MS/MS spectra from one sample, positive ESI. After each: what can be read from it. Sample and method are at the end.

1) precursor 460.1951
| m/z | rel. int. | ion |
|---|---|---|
| 313.1408 | 100 |  |
| 180.0881 | 28 | C7H10N5O+ |
| 194.1051 | 21 | C10H14N2O2+• |
| 314.1433 | 14 |  |
| 313.0887 | 5 | C10H13N6O6+ |
| 152.0533 | 5 |  |
| 182.9978 | 5 |  |
Result: [M+H]+ of C20H25N7O6: 5-methyltetrahydrofolic acid, CN1c2c(nc(N)[nH]c2=O)NCC1CNc1ccc(C(=O)NC(CCC(=O)O)C(=O)O)cc1. (p = 0.96). It comes off at 76 s.
Possible structures for C20H25N7O6 [M+H]+ (probability): 5-methyltetrahydrofolic acid, CN1c2c(nc(N)[nH]c2=O)NCC1CNc1ccc(C(=O)NC(CCC(=O)O)C(=O)O)cc1: 96%; none of these: 4%

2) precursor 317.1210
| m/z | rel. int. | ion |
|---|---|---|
| 317.1209 | 100 | precursor |
| 203.0521 | 31 | C6H12NaO6+ |
| 155.0688 | 20 | C6H12NaO3+ |
| 185.0426 | 11 | C6H10NaO5+ |
| 155.0318 | 4 | C5H8NaO4+ |
| 195.0284 | 3 |  |
| 146.0601 | 3 |  |
| 143.0327 | 3 | C4H8NaO4+ |
| 213.0435 | 3 |  |
| 140.0687 | 2 |  |
Result: Likely formula C12H22O8 ([M+Na]+, ion C12H22NaO8+). (p = 0.96). It comes off at 103 s.

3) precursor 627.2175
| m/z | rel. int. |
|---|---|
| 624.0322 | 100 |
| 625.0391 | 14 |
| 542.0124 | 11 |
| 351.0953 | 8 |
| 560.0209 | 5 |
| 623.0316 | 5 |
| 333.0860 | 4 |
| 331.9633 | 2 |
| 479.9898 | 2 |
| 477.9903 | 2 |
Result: Unassigned. It comes off at 111 s.

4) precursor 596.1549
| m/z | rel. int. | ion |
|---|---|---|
| 329.0808 | 100 | C13H17N2O6S+ |
| 130.0499 | 87 | C5H8NO3+ |
| 139.0397 | 46 | C7H7O3+ |
| 312.0536 | 45 | C13H14NO6S+ |
| 183.0109 | 43 | C8H7O3S+ |
| 458.1229 | 39 | C18H24N3O9S+ |
| 383.0942 | 36 |  |
| 303.0340 | 31 |  |
| 521.1235 | 24 | C23H25N2O10S+ (C2H5NO2 lost) |
| 282.0425 | 23 |  |
Result: Likely formula C25H29N3O12S ([M+H]+, ion C25H30N3O12S+). Likely class: Carboxylic acids and derivatives. (p = 0.96). It comes off at 172 s.
Possible structures for C25H29N3O12S [M+H]+ (probability): NC(CCC(=O)NC(CSc1cc(C2Oc3cc(O)cc(O)c3CC2O)cc(O)c1O)C(=O)NCC(=O)O)C(=O)O (in silico): 8%; NC(CCC(=O)NC(CSc1c(C2Oc3cc(O)cc(O)c3CC2O)ccc(O)c1O)C(=O)NCC(=O)O)C(=O)O (in silico): 7%; none of these: 85%

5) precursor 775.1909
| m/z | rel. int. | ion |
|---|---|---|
| 399.0904 | 100 | C15H20NaO11+ |
| 400.0931 | 19 |  |
| 355.0998 | 12 | C14H20NaO9+ |
| 401.0971 | 4 |  |
| 356.1011 | 2 |  |
| 313.0863 | 2 |  |
| 271.0429 | 1 |  |
| 587.1676 | 1 |  |
| 129.0560 | 1 |  |
Result: Likely formula C15H20O11 ([2M+Na]+, ion C30H40NaO22+). This ion alone may not settle the call. (p = 0.90). It comes off at 186 s.

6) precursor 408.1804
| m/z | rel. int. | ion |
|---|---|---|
| 162.0219 | 100 | C5H8NO3S+ |
| 159.0838 | 47 | C8H15OS+ |
| 116.0165 | 39 | C4H6NOS+ |
| 144.0110 | 31 | C5H6NO2S+ |
| 157.0499 | 18 | C7H9O4+ |
| 262.1117 | 17 | C11H20NO4S+ |
| 333.1481 | 10 | C14H25N2O5S+ (C2H5NO2 lost) |
| 163.0253 | 8 |  |
| 83.0856 | 7 | C6H11+ |
| 142.0316 | 6 | C6H8NOS+ |
Result: Likely formula C16H29N3O7S ([M+H]+, ion C16H30N3O7S+). Likely class: Carboxylic acids and derivatives. (p = 0.96). It comes off at 190 s.
Possible structures for C16H29N3O7S [M+H]+ (probability): CCCC(CCO)SCC(NC(=O)CCC(N)C(=O)O)C(=O)NCC(=O)O: 30%; none of these: 70%

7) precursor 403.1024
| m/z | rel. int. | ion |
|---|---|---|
| 151.0388 | 100 | C8H7O3+ |
| 139.0390 | 64 | C7H7O3+ |
| 251.0552 | 52 | C12H11O6+ |
| 123.0449 | 34 | C7H7O2+ |
| 163.0397 | 18 | C9H7O3+ |
| 205.0499 | 16 | C11H9O4+ |
| 165.0546 | 15 | C9H9O3+ |
| 271.0600 | 12 | C15H11O5+ |
| 147.0450 | 12 | C9H7O2+ |
| 191.0365 | 11 |  |
Result: Likely formula C20H18O9 ([M+H]+, ion C20H19O9+). (p = 0.96). It comes off at 199 s.
Possible structures for C20H18O9 [M+H]+ (probability): O=C1COC(Cc2c(O)cc(O)c3c2OC(c2ccc(O)c(O)c2)C(O)C3)=C1O: 15%; O=C1COC(Cc2c(O)cc3c(c2O)CC(O)C(c2ccc(O)c(O)c2)O3)=C1O: 10%; none of these: 75%

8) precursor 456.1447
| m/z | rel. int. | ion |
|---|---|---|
| 162.0223 | 100 | C5H8NO3S+ |
| 107.0494 | 81 | C7H7O+ |
| 293.0435 | 41 | C9H13N2O7S+ |
| 149.0590 | 32 |  |
| 179.0488 | 31 |  |
| 224.0750 | 21 | C11H14NO2S+ |
| 144.0118 | 20 | C5H6NO2S+ |
| 116.0158 | 16 | C4H6NOS+ |
| 131.0493 | 15 | C9H7O+ |
| 233.0605 | 10 | C16H9O2+ |
Result: Likely formula C19H25N3O8S ([M+H]+, ion C19H26N3O8S+). Likely class: Carboxylic acids and derivatives. (p = 0.93). It comes off at 200 s.
Possible structures for C19H25N3O8S [M+H]+ (probability): NC(CCC(=O)NC(CSC(CC(=O)O)c1ccccc1)C(=O)NCC(=O)O)C(=O)O (in silico): 21%; none of these: 79%

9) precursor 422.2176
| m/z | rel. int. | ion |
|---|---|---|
| 163.0754 | 100 | C10H11O2+ |
| 137.0598 | 57 | C8H9O2+ |
| 189.0911 | 56 | C12H13O2+ |
| 161.0596 | 52 | C10H9O2+ |
| 207.1015 | 33 | C12H15O3+ |
| 311.1284 | 27 | C19H19O4+ |
| 151.0752 | 25 | C9H11O2+ |
| 147.0443 | 23 | C9H7O2+ |
| 181.0861 | 20 | C10H13O3+ |
| 107.0497 | 16 | C7H7O+ |
Result: Likely formula C22H28O7 ([M+NH4]+, ion C22H32NO7+). (p = 0.98). It comes off at 213 s.

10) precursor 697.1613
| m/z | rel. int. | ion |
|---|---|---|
| 287.0557 | 100 | C15H11O6+ |
| 288.0601 | 22 |  |
| 449.1098 | 12 | C21H21O11+ |
| 159.0271 | 4 |  |
| 450.1145 | 3 |  |
| 85.0309 | 2 |  |
| 109.0290 | 2 |  |
| 127.0383 | 2 |  |
| 145.0473 | 2 |  |
| 289.0637 | 2 |  |
Result: Likely formula C30H32O19 ([M+H]+, ion C30H33O19+). Likely class: Flavonoids. (p = 0.97). It comes off at 213 s.
Possible structures for C30H32O19 [M+H]+ (probability): O=C(O)CC(=O)OCC1OC(OCC2OC(Oc3c(-c4ccc(O)cc4)oc4cc(O)cc(O)c4c3=O)C(O)C(O)C2O)C(O)C(O)C1O (in silico): 9%; O=C(O)CC(=O)OCC1OC(Oc2c(-c3ccc(OC4OC(CO)C(O)C(O)C4O)cc3)oc3cc(O)cc(O)c3c2=O)C(O)C(O)C1O (in silico): 4%; Kaempferol 3-(6''-malonylglucoside)-7-glucoside, O=C(O)CC(=O)OCC1OC(Oc2c(-c3ccc(O)cc3)oc3cc(OC4OC(CO)C(O)C(O)C4O)cc(O)c3c2=O)C(O)C(O)C1O: 4%; none of these: 83%

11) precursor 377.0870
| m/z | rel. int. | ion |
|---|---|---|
| 123.0443 | 100 | C7H7O2+ |
| 139.0392 | 94 | C7H7O3+ |
| 147.0441 | 36 | C9H7O2+ |
| 165.0548 | 18 | C9H9O3+ |
| 151.0384 | 7 | C8H7O3+ |
| 140.0434 | 7 |  |
| 124.0484 | 6 |  |
| 119.0492 | 5 | C8H7O+ |
| 207.0642 | 5 |  |
| 148.0477 | 4 |  |
Result: Likely formula C18H16O9 ([M+H]+, ion C18H17O9+). Likely class: Flavonoids. (p = 0.99). It comes off at 221 s.
Possible structures for C18H16O9 [M+H]+ (probability): O=C(O)CC(=O)OC1Cc2c(O)cc(O)cc2OC1c1ccc(O)c(O)c1 (in silico): 18%; none of these: 82%

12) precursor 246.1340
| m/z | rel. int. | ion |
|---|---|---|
| 84.0446 | 100 | C4H6NO+ |
| 130.0499 | 80 | C5H8NO3+ |
| 148.0610 | 38 | C5H10NO4+ (C6H10O lost) |
| 102.0556 | 29 | C4H8NO2+ |
| 71.0857 | 4 |  |
| 131.0531 | 4 |  |
| 85.0463 | 3 |  |
| 99.0811 | 2 | C6H11O+ |
| 163.0269 | 2 |  |
| 149.0103 | 1 |  |
Result: [M+H]+ of Glu-C6:0 (C11H19NO5); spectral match. CCCCCC(=O)NC(CCC(=O)O)C(=O)O. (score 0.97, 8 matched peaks). It comes off at 224 s.

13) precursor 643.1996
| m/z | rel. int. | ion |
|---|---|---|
| 333.0948 | 100 | C15H18NaO7+ |
| 185.0423 | 26 | C6H10NaO5+ |
| 334.0982 | 17 |  |
| 171.0419 | 5 | C9H8NaO2+ |
| 367.0705 | 4 |  |
| 335.1003 | 3 |  |
| 349.0599 | 3 |  |
| 497.1117 | 2 |  |
| 186.0458 | 2 |  |
Result: The ion is C30H36NaO14+. (p = 1.00). It comes off at 233 s.

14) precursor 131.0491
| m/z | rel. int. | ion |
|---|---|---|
| 103.0543 | 100 | C8H7+ (CO lost) |
| 77.0385 | 81 | C6H5+ (C3H2O lost) |
| 102.0464 | 22 | C8H6+• |
| 105.0443 | 21 |  |
| 95.0496 | 19 |  |
| 104.0591 | 7 |  |
| 78.0430 | 5 |  |
| 105.0703 | 3 |  |
| 106.0473 | 3 |  |
| 81.0338 | 3 |  |
Result: The ion is C9H7O+. (p = 1.00). It comes off at 233 s.

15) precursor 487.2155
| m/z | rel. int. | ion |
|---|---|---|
| 487.2154 | 100 | precursor |
| 335.0956 | 12 | C11H20NaO10+ |
| 355.1738 | 6 | C16H28NaO7+ |
| 336.0974 | 2 |  |
| 356.1810 | 1 |  |
| 275.0731 | 1 |  |
| 185.0389 | 1 |  |
| 337.1040 | 1 |  |
| 325.0312 | 1 |  |
| 324.0259 | 1 |  |
Result: Likely formula C21H36O11 ([M+Na]+, ion C21H36NaO11+). (p = 0.96). It comes off at 237 s.

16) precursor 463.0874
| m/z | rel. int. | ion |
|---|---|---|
| 287.0546 | 100 | C15H11O6+ |
| 303.0503 | 24 | C15H11O7+ |
| 288.0583 | 13 |  |
| 121.0297 | 7 |  |
| 271.0595 | 4 |  |
| 141.0154 | 4 |  |
| 461.2437 | 3 |  |
| 396.2056 | 3 |  |
| 147.0460 | 3 |  |
| 113.0228 | 3 |  |
Result: The ion is C21H19O12+. Likely class: Flavonoids. (p = 0.99). It comes off at 250 s.
Possible structures (probability): O=C(O)C1OC(Oc2cc3c(O)cc(O)cc3[o+]c2-c2ccc(O)c(O)c2)C(O)C(O)C1O as [M]+: 10%; O=C(O)C1OC(Oc2cc(O)c3cc(O)c(-c4ccc(O)c(O)c4)[o+]c3c2)C(O)C(O)C1O as [M]+: 5%; Luteolin 7-glucuronide, O=C(O)C1OC(Oc2cc(O)c3c(=O)cc(-c4ccc(O)c(O)c4)oc3c2)C(O)C(O)C1O as [M+H]+: 4%; none of these: 81%

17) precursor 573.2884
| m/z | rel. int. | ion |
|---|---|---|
| 573.2885 | 100 | precursor |
| 333.0799 | 94 | C11H18NaO10+ |
| 335.0956 | 60 | C11H20NaO10+ |
| 334.0830 | 12 |  |
| 336.0998 | 8 |  |
| 571.2715 | 2 |  |
| 337.0999 | 2 |  |
| 201.0371 | 2 |  |
| 263.1982 | 1 |  |
| 229.1074 | 1 |  |
Result: Likely formula C26H46O12 ([M+Na]+, ion C26H46NaO12+). (p = 0.95). It comes off at 250 s.

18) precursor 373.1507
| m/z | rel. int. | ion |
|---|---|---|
| 235.0966 | 100 | C13H15O4+ |
| 211.0967 | 73 | C11H15O4+ |
| 289.1071 | 54 | C16H17O5+ (CH8O4 lost) |
| 223.0975 | 47 | C12H15O4+ |
| 277.1083 | 42 | C15H17O5+ (C2H8O4 lost) |
| 217.0864 | 39 |  |
| 193.0855 | 38 | C11H13O3+ |
| 271.0960 | 38 | C16H15O4+ |
| 253.1076 | 37 | C13H17O5+ |
| 205.0844 | 29 |  |
Result: Likely formula C17H24O9 ([M+H]+, ion C17H25O9+). (p = 0.96). It comes off at 254 s.
Possible structures for C17H24O9 [M+H]+ (probability): CC(C)CC(=O)c1c(O)cc(O)c(C2OC(CO)C(O)C(O)C2O)c1O (in silico): 10%; CCC(C)C(=O)c1c(O)cc(O)c(C2OC(CO)C(O)C(O)C2O)c1O (in silico): 6%; none of these: 84%

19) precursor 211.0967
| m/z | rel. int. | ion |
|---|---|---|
| 155.0340 | 100 | C7H7O4+ (C4H8 lost) |
| 151.0392 | 83 | C8H7O3+ (C3H8O lost) |
| 123.0445 | 80 | C7H7O2+ (C4H8O2 lost) |
| 139.0400 | 37 | C7H7O3+ (C4H8O lost) |
| 127.0391 | 24 | C6H7O3+ (C5H8O lost) |
| 153.0194 | 15 | C7H5O4+ (C4H10 lost) |
| 211.0960 | 11 | precursor |
| 169.0510 | 11 |  |
| 156.0382 | 10 |  |
| 109.0291 | 8 | C6H5O2+ |
Result: Likely formula C11H14O4 ([M+H]+, ion C11H15O4+). Likely class: Organooxygen compounds. (p = 0.99). It comes off at 260 s.
Possible structures for C11H14O4 [M+H]+ (probability): phlorisovalerophenone, CC(C)CC(=O)c1c(O)cc(O)cc1O: 33%; none of these: 67%

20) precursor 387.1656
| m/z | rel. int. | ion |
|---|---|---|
| 225.1125 | 100 | C12H17O4+ |
| 155.0343 | 23 | C7H7O4+ |
| 139.0390 | 20 | C7H7O3+ |
| 207.1004 | 17 |  |
| 165.0542 | 16 | C9H9O3+ |
| 226.1162 | 14 |  |
| 141.0903 | 9 | C8H13O2+ |
| 151.0396 | 7 | C8H7O3+ |
| 219.0997 | 6 |  |
| 249.1138 | 6 |  |
Result: Likely formula C18H26O9 ([M+H]+, ion C18H27O9+). Likely class: Organooxygen compounds. (p = 0.97). It comes off at 261 s.

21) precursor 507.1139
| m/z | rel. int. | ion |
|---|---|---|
| 303.0494 | 100 | C15H11O7+ |
| 505.2274 | 54 |  |
| 113.0230 | 28 | C5H5O3+ |
| 335.0949 | 20 |  |
| 187.0600 | 12 | C8H11O5+ |
| 85.0289 | 10 | C4H5O2+ |
| 317.0905 | 7 |  |
| 131.0336 | 7 | C5H7O4+ |
| 304.0497 | 7 |  |
| 197.0837 | 6 |  |
Result: Likely formula C23H22O13 ([M+H]+, ion C23H23O13+). Likely class: Flavonoids. (p = 0.93). It comes off at 263 s.
Possible structures for C23H22O13 [M+H]+ (probability): CCOC(=O)C1OC(Oc2c(-c3ccc(O)c(O)c3)oc3cc(O)cc(O)c3c2=O)C(O)C(O)C1O: 25%; none of these: 75%

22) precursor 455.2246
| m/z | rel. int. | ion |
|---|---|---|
| 293.1724 | 100 | C15H26NaO4+ |
| 294.1769 | 18 |  |
| 455.2250 | 17 | precursor |
| 399.1963 | 2 |  |
| 295.1782 | 2 |  |
| 287.0200 | 2 |  |
Result: Likely formula C21H36O9 ([M+Na]+, ion C21H36NaO9+). (p = 0.94). It comes off at 264 s.
Possible structures for C21H36O9 [M+Na]+ (probability): Glucosyl (2E,6E,10x)-10,11-dihydroxy-2,6-farnesadienoate, CC(=CC(=O)OC1OC(CO)C(O)C(O)C1O)CCC=C(C)CCC(O)C(C)(C)O: 16%; none of these: 84%

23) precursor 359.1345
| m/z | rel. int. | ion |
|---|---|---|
| 197.0813 | 100 | C10H13O4+ |
| 179.0703 | 36 | C10H11O3+ |
| 155.0345 | 12 | C7H7O4+ |
| 198.0851 | 8 |  |
| 123.0441 | 8 | C7H7O2+ |
| 139.0390 | 6 | C7H7O3+ |
| 151.0750 | 6 | C9H11O2+ |
| 113.0599 | 5 | C6H9O2+ |
| 180.0733 | 5 |  |
| 199.0870 | 2 |  |
Result: Likely formula C16H22O9 ([M+H]+, ion C16H23O9+). Likely class: Organooxygen compounds. (p = 0.99). It comes off at 265 s.

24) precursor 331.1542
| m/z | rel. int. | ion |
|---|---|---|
| 137.0599 | 100 | C8H9O2+ |
| 151.0756 | 66 | C9H11O2+ |
| 195.0799 | 54 | C14H11O+ |
| 227.1058 | 50 |  |
| 253.1228 | 39 | C17H17O2+ (C2H6O3 lost) |
| 253.0871 | 39 | C16H13O3+ (C3H10O2 lost) |
| 225.0901 | 32 |  |
| 255.1038 | 30 |  |
| 221.0606 | 28 |  |
| 161.0598 | 24 | C10H9O2+ |
Result: Likely formula C19H22O5 ([M+H]+, ion C19H23O5+). (p = 0.98). It comes off at 267 s.

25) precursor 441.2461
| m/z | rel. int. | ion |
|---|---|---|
| 441.2459 | 100 | precursor |
| 203.0526 | 11 | C6H12NaO6+ |
| 261.1823 | 5 | C15H26NaO2+ |
| 220.1032 | 2 |  |
| 158.9963 | 2 |  |
| 439.2294 | 2 |  |
| 279.1940 | 2 | C15H28NaO3+ |
| 204.0562 | 1 |  |
| 177.0081 | 1 |  |
| 229.1099 | 1 |  |
Result: Likely formula C21H38O8 ([M+Na]+, ion C21H38NaO8+). (p = 0.95). It comes off at 268 s.

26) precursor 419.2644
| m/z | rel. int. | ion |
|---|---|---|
| 135.1169 | 100 | C10H15+ |
| 203.1797 | 41 | C15H23+ |
| 221.1897 | 27 | C15H25O+ |
| 133.1011 | 23 | C10H13+ |
| 81.0702 | 19 | C6H9+ |
| 147.1173 | 19 | C11H15+ |
| 107.0857 | 17 | C8H11+ |
| 123.1167 | 13 | C9H15+ |
| 119.0861 | 12 | C9H11+ |
| 136.1205 | 11 |  |
Result: Likely formula C21H38O8 ([M+H]+, ion C21H39O8+). (p = 0.95). It comes off at 269 s.

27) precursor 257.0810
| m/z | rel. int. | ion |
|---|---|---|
| 153.0183 | 100 | C7H5O4+ |
| 131.0490 | 25 | C9H7O+ |
| 257.0826 | 12 | precursor |
| 131.0014 | 9 |  |
| 103.0552 | 8 | C8H7+ |
| 154.0211 | 6 |  |
| 149.0103 | 3 |  |
| 171.0280 | 3 |  |
| 151.0382 | 2 | C8H7O3+ |
| 123.0425 | 2 |  |
Result: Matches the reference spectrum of Pinocembrin. Formula C15H12O4, ion [M+H]+, structure c1(C2CC(=O)c3c(O)cc(O)cc3O2)ccccc1. (Phenylpropanoids and polyketides / Flavonoids). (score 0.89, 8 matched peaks). It comes off at 278 s.

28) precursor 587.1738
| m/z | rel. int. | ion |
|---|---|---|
| 587.1726 | 100 | precursor |
| 331.1010 | 29 | C12H20NaO9+ |
| 441.1155 | 7 | C21H22NaO9+ |
| 425.2152 | 5 |  |
| 257.0835 | 4 |  |
| 279.0634 | 4 | C15H12NaO4+ |
| 332.1062 | 4 |  |
| 405.1867 | 4 |  |
| 585.2495 | 3 |  |
| 558.0245 | 3 |  |
Result: Likely formula C27H32O13 ([M+Na]+, ion C27H32NaO13+). (p = 0.95). It comes off at 278 s.
Possible structures for C27H32O13 [M+Na]+ (probability): Pinocembrin 7-rhamnosylglucoside, CC1OC(OC2C(Oc3cc(O)c4c(c3)OC(c3ccccc3)CC4=O)OC(CO)C(O)C2O)C(O)C(O)C1O: 8%; CC1OC(OCC2OC(Oc3cc(O)c4c(c3)OC(c3ccccc3)CC4=O)C(O)C(O)C2O)C(O)C(O)C1O: 5%; none of these: 87%

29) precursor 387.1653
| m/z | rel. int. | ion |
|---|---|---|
| 249.1127 | 100 | C14H17O4+ |
| 237.1127 | 96 | C13H17O4+ |
| 291.1229 | 93 | C16H19O5+ (C2H8O4 lost) |
| 303.1228 | 84 | C17H19O5+ (CH8O4 lost) |
| 219.1014 | 64 | C13H15O3+ |
| 285.1104 | 60 |  |
| 267.1219 | 60 |  |
| 147.0444 | 52 | C9H7O2+ |
| 315.1233 | 47 | C18H19O5+ (H8O4 lost) |
| 181.0494 | 47 | C9H9O4+ |
Result: Likely formula C18H26O9 ([M+H]+, ion C18H27O9+). (p = 0.99). It comes off at 284 s.
Possible structures for C18H26O9 [M+H]+ (probability): CC(C)CCC(=O)c1c(O)cc(O)c(C2OC(CO)C(O)C(O)C2O)c1O (in silico): 8%; CCCCCC(=O)c1c(O)cc(O)c(C2OC(CO)C(O)C(O)C2O)c1O (in silico): 3%; none of these: 89%

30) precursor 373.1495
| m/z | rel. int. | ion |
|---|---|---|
| 211.0965 | 100 | C11H15O4+ |
| 155.0340 | 53 | C7H7O4+ |
| 151.0396 | 21 | C8H7O3+ |
| 193.0858 | 13 | C11H13O3+ |
| 139.0392 | 12 | C7H7O3+ |
| 212.1000 | 10 |  |
| 169.0497 | 7 | C8H9O4+ |
| 123.0443 | 6 | C7H7O2+ |
| 203.0532 | 5 |  |
| 156.0371 | 4 |  |
Result: Likely formula C17H24O9 ([M+H]+, ion C17H25O9+). (p = 0.99). It comes off at 285 s.
Possible structures for C17H24O9 [M+H]+ (probability): 1-[(3-methylbutanoyl)phloroglucinyl]-glucopyranoside, CC(C)CC(=O)c1c(O)cc(O)cc1OC1OC(CO)C(O)C(O)C1O: 7%; CC(C)CC(=O)c1c(O)cc(OC2OC(CO)C(O)C(O)C2O)cc1O (in silico): 5%; multifidol glucoside, CCC(C)C(=O)c1c(O)cc(O)cc1OC1OC(CO)C(O)C(O)C1O: 4%; none of these: 84%

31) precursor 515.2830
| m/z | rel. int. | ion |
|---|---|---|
| 353.2303 | 100 | C18H34NaO5+ |
| 515.2819 | 38 | precursor |
| 354.2345 | 19 |  |
| 355.2373 | 3 |  |
| 147.1167 | 2 |  |
| 203.1794 | 2 |  |
| 185.0398 | 2 |  |
| 109.1020 | 2 |  |
| 513.2719 | 1 |  |
| 335.2156 | 1 |  |
Result: Likely formula C24H44O10 ([M+Na]+, ion C24H44NaO10+). (p = 0.96). It comes off at 285 s.

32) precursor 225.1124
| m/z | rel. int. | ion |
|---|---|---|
| 139.0388 | 100 | C7H7O3+ (C5H10O lost) |
| 155.0339 | 94 | C7H7O4+ (C5H10 lost) |
| 137.0598 | 52 | C8H9O2+ (C4H8O2 lost) |
| 165.0546 | 42 | C9H9O3+ (C3H8O lost) |
| 123.0441 | 25 | C7H7O2+ |
| 127.0391 | 17 | C6H7O3+ (C6H10O lost) |
| 119.0498 | 12 | C8H7O+ |
| 153.0191 | 11 | C7H5O4+ (C5H12 lost) |
| 225.1121 | 11 | precursor |
| 141.0914 | 10 | C8H13O2+ (C4H4O2 lost) |
Result: The ion is C12H17O4+. Likely class: Organooxygen compounds. (p = 1.00). It comes off at 286 s.

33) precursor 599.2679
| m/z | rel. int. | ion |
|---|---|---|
| 599.2686 | 100 | precursor |
| 419.2037 | 84 | C21H32NaO7+ |
| 437.2159 | 47 | C21H34NaO8+ |
| 420.2066 | 26 |  |
| 438.2205 | 14 |  |
| 421.2091 | 7 |  |
| 203.0509 | 6 |  |
| 597.2587 | 4 |  |
| 275.1651 | 3 | C17H23O3+ |
| 596.3277 | 3 |  |
Result: Likely formula C27H44O13 ([M+Na]+, ion C27H44NaO13+). Likely class: Prenol lipids. (p = 0.92). It comes off at 290 s.

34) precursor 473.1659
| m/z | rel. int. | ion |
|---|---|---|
| 225.1117 | 100 | C12H17O4+ |
| 226.1155 | 15 |  |
| 159.0296 | 13 | C6H7O5+ |
| 139.0392 | 12 | C7H7O3+ |
| 155.0336 | 9 | C7H7O4+ |
| 85.0279 | 9 | C4H5O2+ |
| 109.0288 | 8 | C6H5O2+ |
| 127.0381 | 7 |  |
| 207.1025 | 6 | C12H15O3+ |
| 249.1144 | 6 |  |
Result: Likely formula C21H28O12 ([M+H]+, ion C21H29O12+). Likely class: Organooxygen compounds. (p = 0.93). It comes off at 296 s.

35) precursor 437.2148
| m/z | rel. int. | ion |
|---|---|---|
| 275.1619 | 100 | C15H24NaO3+ |
| 437.2146 | 20 | precursor |
| 276.1651 | 17 |  |
| 185.0423 | 7 | C6H10NaO5+ |
| 309.1384 | 3 |  |
| 273.1162 | 2 |  |
| 291.1270 | 2 |  |
| 257.1505 | 2 |  |
| 277.1682 | 2 |  |
Result: Likely formula C21H34O8 ([M+Na]+, ion C21H34NaO8+). (p = 0.97). It comes off at 298 s.

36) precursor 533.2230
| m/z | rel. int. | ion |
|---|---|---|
| 225.1122 | 100 | C12H17O4+ |
| 207.1021 | 19 | C12H15O3+ |
| 226.1154 | 15 |  |
| 139.0393 | 9 | C7H7O3+ |
| 165.0550 | 5 | C9H9O3+ |
| 155.0330 | 5 |  |
| 85.0288 | 5 | C4H5O2+ |
| 123.0442 | 4 | C7H7O2+ |
| 127.0383 | 3 |  |
| 208.1053 | 3 |  |
Result: The ion is C24H37O13+. Likely class: Organooxygen compounds. (p = 0.98). It comes off at 303 s.

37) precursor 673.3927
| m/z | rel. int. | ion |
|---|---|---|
| 673.3923 | 100 | precursor |
| 511.3392 | 12 | C30H48NaO5+ |
| 185.0423 | 5 | C6H10NaO5+ |
| 512.3428 | 3 |  |
| 670.3824 | 1 |  |
Result: Likely formula C36H58O10 ([M+Na]+, ion C36H58NaO10+). Likely class: Prenol lipids. (p = 0.98). It comes off at 304 s.
Possible structures for C36H58O10 [M+Na]+ (probability): Pedunculoside, CC1CCC2(C(=O)OC3OC(CO)C(O)C(O)C3O)CCC3(C)C(=CCC4C5(C)CCC(O)C(C)(CO)C5CCC43C)C2C1(C)O: 7%; CC1C(CO)CCC2(C(=O)OC3OC(CO)C(O)C(O)C3O)CCC3(C)C(=CCC4C5(C)CC(O)C(O)C(C)(C)C5CCC43C)C12: 4%; Rosamultin, CC1CCC2(C(=O)OC3OC(CO)C(O)C(O)C3O)CCC3(C)C(=CCC4C5(C)CC(O)C(O)C(C)(C)C5CCC43C)C2C1(C)O: 3%; none of these: 86%

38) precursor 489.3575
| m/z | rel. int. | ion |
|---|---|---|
| 205.1587 | 100 | C14H21O+ |
| 201.1638 | 94 | C15H21+ |
| 147.1167 | 69 | C11H15+ |
| 187.1482 | 52 | C14H19+ |
| 189.1634 | 27 | C14H21+ |
| 219.1745 | 27 | C15H23O+ |
| 407.3310 | 25 | C29H43O+ (CH6O4 lost) |
| 177.1636 | 24 | C13H21+ |
| 425.3418 | 19 | C29H45O2+ (CH2O2 + H2O lost) |
| 135.1169 | 18 | C10H15+ |
Result: [M+H]+ of euscaphic acid (C30H48O5); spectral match. CC1CCC2(C(=O)O)CCC3(C)C(=CCC4C5(C)CC(O)C(O)C(C)(C)C5CCC43C)C2C1(C)O Could also be arjunic acid (CC1(C)CCC2(C(=O)O)CCC3(C)C(=CCC4C5(C)CC(O)C(O)C(C)(C)C5CCC43C)C2C1O). (Lipids and lipid-like molecules / Prenol lipids). It comes off at 305 s.

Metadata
Source given for the study: food metagenome
MS platform: maXis
Preparation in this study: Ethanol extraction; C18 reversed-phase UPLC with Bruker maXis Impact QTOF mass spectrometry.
Extract: ethanol
Material: food
Method: C18 RP-UPLC, Bruker maXis Impact QTOF
Title: ONR - Human Diet - QTOF
MassIVE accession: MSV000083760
